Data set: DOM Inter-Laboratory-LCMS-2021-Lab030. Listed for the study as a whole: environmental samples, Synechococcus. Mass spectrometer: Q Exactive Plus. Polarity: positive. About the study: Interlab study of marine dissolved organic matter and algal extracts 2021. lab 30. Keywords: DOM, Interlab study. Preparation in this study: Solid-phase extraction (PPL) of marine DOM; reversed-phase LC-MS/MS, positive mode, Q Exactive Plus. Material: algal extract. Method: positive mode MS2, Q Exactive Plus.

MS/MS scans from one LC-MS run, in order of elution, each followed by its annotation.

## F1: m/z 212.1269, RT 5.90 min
67.0540 = 32
71.0488 = 149 (C4H7O+)
72.0521 = 65
81.0694 = 61 (C6H9+)
84.0803 = 35
93.0694 = 57 (C7H9+)
94.0646 = 36
95.0849 = 55 (C7H11+)
96.0880 = 32
97.0643 = 66 (C6H9O+)
105.0693 = 85 (C8H9+)
106.0726 = 102
107.0849 = 236 (C8H11+)
108.0882 = 267
109.1006 = 47 (C8H13+)
119.0596 = 35
120.0880 = 46
121.1005 = 35
124.1112 = 67 (C8H14N+)
126.0904 = 73 (C7H12NO+)
134.1039 = 51
135.0797 = 90 (C9H11O+)
135.1159 = 57 (C10H15+)
136.1195 = 106
139.0747 = 69 (C8H11O2+)
149.1316 = 39
152.1061 = 1000 (C9H14NO+)
153.0903 = 48 (C9H13O2+)
163.0743 = 43 (C10H11O2+)
166.1216 = 38
176.1506 = 214
180.1001 = 35
184.1323 = 31
194.1619 = 132
195.1019 = 46
195.1370 = 51
The ion is C11H18NO3+. (p = 0.99)

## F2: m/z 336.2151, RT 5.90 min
258.1838 = 36 (C17H24NO+)
276.1940 = 46 (C17H26NO2+)
286.1784 = 187 (C18H24NO2+)
290.2092 = 35 (C18H28NO2+)
304.1890 = 227 (C18H26NO3+)
318.2046 = 842 (C19H28NO3+)
336.2152 = 1000 (C19H30NO4+ (precursor))
Likely formula C19H29NO4 ([M+H]+, ion C19H30NO4+). (p = 0.95).
Ranked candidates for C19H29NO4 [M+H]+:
  methyl 7-[5-(3-oxooct-1-enyl)-1,3-oxazol-4-yl]heptanoate, CCCCCC(=O)C=Cc1ocnc1CCCCCCC(=O)OC, p=0.05
  4-[(11-methoxy-11-oxoundecyl)amino]benzoic acid, COC(=O)CCCCCCCCCCNc1ccc(C(=O)O)cc1, p=0.04
  COC(=O)c1ccc(CCCCCCCCCCCC(=O)O)cn1 (in silico), p=0.04
  COC1CCC2CC3N(C)CCC45C(OC1C24)C(=O)CC(C)C35O, p=0.04
  none of these, p=0.83

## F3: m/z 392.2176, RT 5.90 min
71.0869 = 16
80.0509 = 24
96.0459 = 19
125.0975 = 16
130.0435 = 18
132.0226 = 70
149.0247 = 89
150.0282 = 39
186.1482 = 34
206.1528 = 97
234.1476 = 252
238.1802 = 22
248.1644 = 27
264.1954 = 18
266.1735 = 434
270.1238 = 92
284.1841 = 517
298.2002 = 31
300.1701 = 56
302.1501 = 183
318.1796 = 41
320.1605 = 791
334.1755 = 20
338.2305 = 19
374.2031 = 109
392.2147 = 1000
No annotation.

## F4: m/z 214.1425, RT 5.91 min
57.0698 = 84 (C4H9+)
67.0539 = 35
69.0332 = 43 (C4H5O+)
70.0648 = 666 (C4H8N+)
81.0695 = 27
84.9592 = 20
85.0642 = 110 (C5H9O+)
93.0693 = 61 (C7H9+)
95.0849 = 188 (C7H11+)
109.1005 = 134 (C8H13+)
119.0848 = 90 (C9H11+)
129.0900 = 38
130.0855 = 1000 (C6H12NO2+)
137.0954 = 529 (C9H13O+)
149.9393 = 24
154.1217 = 339 (C9H16NO+)
165.0901 = 114 (C10H13O2+)
169.1213 = 142 (C10H17O2+)
182.1163 = 89 (C10H16NO2+)
197.1164 = 25
214.1420 = 108 (C11H20NO3+ (precursor))
The ion is C11H20NO3+. (p = 1.00)

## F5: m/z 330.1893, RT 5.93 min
67.0539 = 29
69.0696 = 24
98.0594 = 24
109.1006 = 1000 (C8H13+)
127.1110 = 358 (C8H15O+)
137.0954 = 24
155.1056 = 48 (C9H15O2+)
158.0802 = 23
173.1164 = 43 (C9H17O3+)
270.1684 = 106 (C14H24NO4+)
295.1530 = 28
298.1628 = 60 (C15H24NO5+)
The ion is C16H28NO6+. (p = 1.00)

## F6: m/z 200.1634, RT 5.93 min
55.0542 = 61 (C4H7+)
67.0539 = 374 (C5H7+)
69.0695 = 191 (C5H9+)
71.0487 = 221 (C4H7O+)
79.0537 = 50 (C6H7+)
81.0694 = 1000 (C6H9+)
83.0849 = 84 (C6H11+)
85.0642 = 477 (C5H9O+)
91.0536 = 82 (C7H7+)
93.0694 = 48 (C7H9+)
95.0849 = 975 (C7H11+)
97.0643 = 68 (C6H9O+)
99.0797 = 96 (C6H11O+)
105.0693 = 133 (C8H9+)
107.0848 = 65 (C8H11+)
115.0383 = 38
119.0848 = 126 (C9H11+)
121.1004 = 123 (C9H13+)
123.0797 = 77 (C8H11O+)
123.1160 = 157 (C9H15+)
128.9500 = 200
130.9657 = 50
135.9444 = 70
137.1317 = 149 (C10H17+)
146.9604 = 187
147.1159 = 500 (C11H15+)
148.9761 = 127
153.9549 = 61
156.0728 = 39
158.9604 = 58
165.1264 = 367 (C11H17O+)
176.9580 = 54
176.9713 = 42
182.1529 = 38
183.1368 = 222 (C11H19O2+)
200.1633 = 109 (C11H22NO2+ (precursor))
The ion is C11H22NO2+. Possibly formed in the source. (p = 0.96)

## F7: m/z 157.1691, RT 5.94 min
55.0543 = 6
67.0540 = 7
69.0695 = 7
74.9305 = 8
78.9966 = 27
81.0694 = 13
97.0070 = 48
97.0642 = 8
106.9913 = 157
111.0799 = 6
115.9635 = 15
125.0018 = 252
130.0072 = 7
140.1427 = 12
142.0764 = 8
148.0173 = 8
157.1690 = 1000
No confident match or formula.

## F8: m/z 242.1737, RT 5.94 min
58.0650 = 77 (C3H8N+)
67.0539 = 55 (C5H7+)
69.0695 = 58 (C5H9+)
81.0694 = 176 (C6H9+)
83.0850 = 116 (C6H11+)
91.0536 = 54 (C7H7+)
93.0693 = 82 (C7H9+)
95.0849 = 309 (C7H11+)
97.0642 = 102 (C6H9O+)
97.1006 = 54 (C7H13+)
99.0434 = 52 (C5H7O2+)
99.0798 = 48 (C6H11O+)
105.0693 = 120 (C8H9+)
107.0849 = 88 (C8H11+)
109.0642 = 65 (C7H9O+)
111.0435 = 48 (C6H7O2+)
111.0798 = 61 (C7H11O+)
119.0847 = 176 (C9H11+)
121.1004 = 125 (C9H13+)
123.0796 = 195 (C8H11O+)
129.0691 = 49 (C10H9+)
133.1004 = 156 (C10H13+)
135.1160 = 129 (C10H15+)
137.1318 = 215 (C10H17+)
147.1159 = 131 (C11H15+)
161.1315 = 1000 (C12H17+)
171.1157 = 240 (C13H15+)
179.1419 = 756 (C12H19O+)
182.1165 = 249 (C10H16NO2+)
184.0877 = 118
189.1262 = 457 (C13H17O+)
197.1521 = 56 (C12H21O2+)
207.1367 = 461 (C13H19O2+)
224.1631 = 138 (C13H22NO2+)
225.1469 = 182 (C13H21O3+)
242.1734 = 275 (C13H24NO3+ (precursor))
The ion is C13H24NO3+. (p = 0.99)

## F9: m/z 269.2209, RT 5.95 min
69.0695 = 19
81.0695 = 43 (C6H9+)
93.0693 = 23
95.0850 = 83 (C7H11+)
98.0594 = 30
107.0851 = 26
109.1006 = 19
115.1222 = 524 (C6H15N2+)
123.0796 = 76 (C8H11O+)
129.1378 = 189 (C7H17N2+)
140.1062 = 143 (C8H14NO+)
141.0898 = 32
155.1056 = 943 (C9H15O2+)
169.1327 = 28
209.1155 = 34
233.1519 = 22
237.1946 = 76 (C14H25N2O+)
251.2114 = 23
269.2208 = 1000 (C15H29N2O2+ (precursor))
Ion formula probably C15H29N2O2+. (p = 0.79)

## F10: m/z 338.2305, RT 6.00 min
59.0491 = 155 (C3H7O+)
70.0647 = 26
101.0590 = 29
111.0434 = 20
117.0903 = 117 (C6H13O2+)
138.0905 = 80 (C8H12NO+)
175.1315 = 24
187.0953 = 140 (C9H15O4+)
196.1319 = 47 (C11H18NO2+)
228.1578 = 71 (C12H22NO3+)
288.1935 = 85 (C18H26NO2+)
320.2200 = 1000 (C19H30NO3+)
338.2309 = 833 (C19H32NO4+ (precursor))
Likely formula C19H31NO4 ([M+H]+, ion C19H32NO4+). (p = 0.75)

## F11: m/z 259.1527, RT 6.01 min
55.0542 = 134 (C4H7+)
57.0334 = 112 (C3H5O+)
63.0261 = 24
67.0539 = 117 (C5H7+)
69.0331 = 46 (C4H5O+)
69.0696 = 37 (C5H9+)
79.0537 = 70 (C6H7+)
81.0694 = 124 (C6H9+)
83.0486 = 23
83.0850 = 197 (C6H11+)
91.0537 = 23
93.0693 = 72 (C7H9+)
97.1006 = 660 (C7H13+)
105.0693 = 30
107.0848 = 241 (C8H11+)
109.1005 = 46
111.0797 = 34
119.0847 = 20
121.1004 = 32
123.1159 = 36 (C9H15+)
125.0953 = 1000 (C8H13O+)
135.0796 = 155 (C9H11O+)
143.1059 = 22
147.1158 = 100
153.0901 = 156 (C9H13O2+)
157.1213 = 66 (C9H17O2+)
165.1263 = 58
171.1006 = 99
189.1109 = 385
203.1265 = 398 (C10H19O4+)
209.1349 = 25
227.1462 = 33
259.1528 = 490 (C13H23O5+ (precursor))
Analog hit: Diethyl 2-methyl-3-oxosuccinate | CCOC(=O)C(=O)C(C)C(=O)OCC | [M+H]+ | delta +56.0626 | +C4H8. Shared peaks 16, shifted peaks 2. Likely C13H22O5, observed as [M+H]+. The scaffold is a hypothesis.

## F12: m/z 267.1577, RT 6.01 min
81.0694 = 61 (C6H9+)
85.0641 = 39
93.0692 = 72 (C7H9+)
95.0849 = 57 (C7H11+)
97.0642 = 45 (C6H9O+)
99.0434 = 83 (C5H7O2+)
101.0592 = 34
105.0692 = 48 (C8H9+)
107.0850 = 52 (C8H11+)
109.0640 = 38
109.1006 = 38
119.0848 = 65 (C9H11+)
121.1004 = 35
123.0796 = 149 (C8H11O+)
125.0589 = 127 (C7H9O2+)
131.0846 = 37
133.1003 = 36
135.0796 = 106 (C9H11O+)
137.0953 = 105 (C9H13O+)
145.1002 = 37
147.0794 = 40 (C10H11O+)
147.1157 = 55 (C11H15+)
163.1105 = 44 (C11H15O+)
165.0900 = 401 (C10H13O2+)
171.1158 = 49 (C13H15+)
173.0951 = 37
183.1004 = 1000 (C10H15O3+)
189.1263 = 69 (C13H17O+)
191.1053 = 95 (C12H15O2+)
207.1346 = 40
209.1157 = 36
224.1249 = 36
231.1363 = 74 (C15H19O2+)
235.1789 = 53
249.1464 = 109 (C15H21O3+)
267.1557 = 203 (C15H23O4+ (precursor))
The ion is C15H23O4+. (p = 1.00)

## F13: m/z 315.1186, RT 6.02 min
69.0693 = 30 (C5H9+)
81.0693 = 43 (C6H9+)
85.0641 = 25 (C5H9O+)
95.0847 = 35 (C7H11+)
97.0641 = 40 (C6H9O+)
99.0431 = 34 (C5H7O2+)
109.1007 = 34 (C8H13+)
114.0902 = 29
121.0637 = 61 (C8H9O+)
121.1004 = 33 (C9H13+)
133.1005 = 26 (C10H13+)
135.0800 = 31 (C9H11O+)
147.0797 = 40 (C10H11O+)
151.1119 = 29
175.1102 = 31 (C12H15O+)
176.9221 = 26
259.0857 = 53
261.1484 = 29
277.0949 = 43
279.1567 = 57
315.1195 = 1000 (C13H24KO6+ (precursor))
Likely formula C13H24O6 ([M+K]+, ion C13H24KO6+). Another ion of the same compound would help confirm this. (p = 0.92)

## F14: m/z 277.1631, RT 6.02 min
55.0542 = 86 (C4H7+)
57.0334 = 25 (C3H5O+)
67.0539 = 73 (C5H7+)
69.0332 = 42 (C4H5O+)
69.0696 = 20 (C5H9+)
79.0537 = 37 (C6H7+)
81.0694 = 42 (C6H9+)
83.0850 = 148 (C6H11+)
93.0693 = 52 (C7H9+)
97.1006 = 613 (C7H13+)
107.0848 = 226 (C8H11+)
109.1004 = 25 (C8H13+)
111.0797 = 23 (C7H11O+)
125.0953 = 1000 (C8H13O+)
135.0796 = 174 (C9H11O+)
153.0900 = 178
157.1212 = 67 (C9H17O2+)
171.1005 = 109 (C9H15O3+)
185.1163 = 22 (C10H17O3+)
189.1109 = 266 (C9H17O4+)
203.1265 = 664 (C10H19O4+)
219.0632 = 22
227.1262 = 276 (C12H19O4+)
245.1368 = 105 (C12H21O5+)
259.1525 = 466 (C13H23O5+)
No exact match. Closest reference: MG 9:1;O2 ([M+H]+ 263.1489), shifted by +14.0157 (+CH2). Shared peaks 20, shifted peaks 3. Likely C13H24O6, observed as [M+H]+. The formula is firmer than the structure.

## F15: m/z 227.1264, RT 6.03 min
55.0542 = 71 (C4H7+)
67.0540 = 91 (C5H7+)
69.0332 = 15 (C4H5O+)
69.0696 = 33 (C5H9+)
71.0487 = 15
79.0538 = 60 (C6H7+)
81.0694 = 62 (C6H9+)
83.0486 = 20 (C5H7O+)
83.0850 = 94 (C6H11+)
90.9760 = 42
93.0693 = 56 (C7H9+)
95.0849 = 36 (C7H11+)
97.1006 = 269 (C7H13+)
100.1114 = 18
107.0849 = 139 (C8H11+)
109.1006 = 84 (C8H13+)
111.0434 = 137 (C6H7O2+)
111.0799 = 24 (C7H11O+)
117.0690 = 19 (C9H9+)
121.1004 = 36 (C9H13+)
123.0799 = 22 (C8H11O+)
125.0953 = 382 (C8H13O+)
135.0797 = 63 (C9H11O+)
135.1161 = 37 (C10H15+)
143.1057 = 22 (C8H15O2+)
145.1004 = 30 (C11H13+)
149.0952 = 29 (C10H13O+)
153.0901 = 151 (C9H13O2+)
163.1106 = 83 (C11H15O+)
167.1055 = 135 (C10H15O2+)
171.1007 = 65 (C9H15O3+)
181.1211 = 26 (C11H17O2+)
189.1110 = 226 (C9H17O4+)
195.1005 = 171 (C11H15O3+)
209.1163 = 22 (C12H17O3+)
227.1263 = 1000 (C12H19O4+ (precursor))
The ion is C12H19O4+. (p = 1.00)

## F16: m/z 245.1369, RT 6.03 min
55.0179 = 21
55.0542 = 146 (C4H7+)
57.0335 = 115 (C3H5O+)
61.0395 = 33
67.0539 = 128 (C5H7+)
69.0332 = 59 (C4H5O+)
69.0696 = 45 (C5H9+)
79.0537 = 73 (C6H7+)
81.0694 = 82 (C6H9+)
83.0487 = 27
83.0850 = 232 (C6H11+)
85.0643 = 43 (C5H9O+)
93.0693 = 47 (C7H9+)
95.0849 = 22
97.1006 = 709 (C7H13+)
107.0848 = 219 (C8H11+)
109.1005 = 47 (C8H13+)
111.0797 = 29
125.0953 = 1000 (C8H13O+)
135.0796 = 108 (C9H11O+)
143.1058 = 56 (C8H15O2+)
147.1159 = 25
152.1063 = 27
153.0901 = 103 (C9H13O2+)
165.1259 = 27
167.1054 = 25
170.1166 = 117
171.1005 = 144 (C9H15O3+)
183.1376 = 27
189.1110 = 695 (C9H17O4+)
200.1634 = 84
201.1465 = 33
203.1268 = 69 (C10H19O4+)
221.9290 = 21
227.1262 = 374 (C12H19O4+)
245.1367 = 797 (C12H21O5+ (precursor))
The ion is C12H21O5+. (p = 1.00)

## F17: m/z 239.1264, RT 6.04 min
69.0695 = 48 (C5H9+)
81.0693 = 21
89.0591 = 55 (C4H9O2+)
93.0693 = 53 (C7H9+)
95.0849 = 22
97.0643 = 65 (C6H9O+)
105.0692 = 29
107.0848 = 60 (C8H11+)
109.0643 = 21
109.1005 = 22
119.0849 = 33
123.0797 = 53 (C8H11O+)
125.0590 = 50 (C7H9O2+)
133.1004 = 200 (C10H13+)
135.0798 = 26
135.1158 = 21
137.0590 = 55 (C8H9O2+)
137.0953 = 26
143.0848 = 137 (C11H11+)
145.0639 = 46 (C10H9O+)
151.0380 = 49 (C8H7O3+)
151.1109 = 129 (C10H15O+)
159.1159 = 72 (C12H15+)
161.0951 = 480 (C11H13O+)
163.0745 = 32
175.1107 = 109 (C12H15O+)
179.1056 = 1000 (C11H15O2+)
193.1212 = 146 (C12H17O2+)
203.1054 = 890 (C13H15O2+)
221.1159 = 718 (C13H17O3+)
221.1998 = 134
234.9601 = 20
239.1261 = 376 (C13H19O4+ (precursor))
The ion is C13H19O4+. (p = 1.00)

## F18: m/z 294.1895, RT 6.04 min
55.0545 = 35
67.0541 = 30
79.0538 = 26
81.0696 = 24
83.0850 = 92 (C6H11+)
93.0694 = 32
97.1006 = 363 (C7H13+)
107.0847 = 146 (C8H11+)
125.0954 = 754 (C8H13O+)
135.0797 = 156 (C9H11O+)
153.0900 = 161 (C9H13O2+)
157.1216 = 82 (C9H17O2+)
171.1005 = 104
185.1163 = 37
189.1111 = 188 (C9H17O4+)
203.1266 = 792 (C10H19O4+)
227.1263 = 315 (C12H19O4+)
245.1370 = 136 (C12H21O5+)
259.1526 = 1000 (C13H23O5+)
276.1947 = 87
Likely formula C13H24O6 ([M+NH4]+, ion C13H28NO6+). (p = 0.99).
Ranked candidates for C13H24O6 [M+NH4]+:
  9-O-(2,3-dihydroxypropyl) 1-O-methyl nonanedioate, COC(=O)CCCCCCCC(=O)OCC(O)CO (in silico), p=0.09
  COC(=O)CCCCCCCC(=O)OC(CO)CO (in silico), p=0.03
  none of these, p=0.88
